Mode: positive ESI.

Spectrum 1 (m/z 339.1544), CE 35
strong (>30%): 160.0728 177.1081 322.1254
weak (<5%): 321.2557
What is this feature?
C16H23N2O6+; most likely C16H22N2O6 as [M+H]+. No structure assigned. Confidence 0.93. Eluted at 433 s.
Ranked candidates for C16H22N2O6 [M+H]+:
  0.09 NCCc1c[nH]c2ccc(OC3OC(CO)C(O)C(O)C3O)cc12 (in silico)
  0.03 NCCc1cn(C2CC(O)C(O)C(O)(CO)O2)c2ccc(O)cc12
  0.03 NCCc1c[nH]c2cc(OC3OC(CO)C(O)C(O)C3O)ccc12 (in silico)
  0.85 something else

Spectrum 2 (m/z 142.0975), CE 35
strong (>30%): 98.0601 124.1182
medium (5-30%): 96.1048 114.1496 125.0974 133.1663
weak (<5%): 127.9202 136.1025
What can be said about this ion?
Composition C6H12N3O+; not identified further. Confidence 0.91. Eluted at 845 s.

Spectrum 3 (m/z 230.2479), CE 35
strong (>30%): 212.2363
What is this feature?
Composition C14H32NO+; not identified further. Confidence 0.97. Eluted at 1841 s.
Ranked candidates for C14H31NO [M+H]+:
  0.20 14-aminotetradecan-1-ol, NCCCCCCCCCCCCCCO
  0.15 12-(dimethylamino)dodecan-6-ol, CCCCCC(O)CCCCCCN(C)C
  0.04 1-(dimethylamino)dodecan-2-ol, CCCCCCCCCCC(O)CN(C)C
  0.61 something else

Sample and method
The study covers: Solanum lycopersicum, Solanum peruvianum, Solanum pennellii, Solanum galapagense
MS platform: LTQ-FT (Thermo Fisher Scientific)
Sample metadata: cultivar: LA0716; tissue: fruit; organism: Solanum pennellii
Data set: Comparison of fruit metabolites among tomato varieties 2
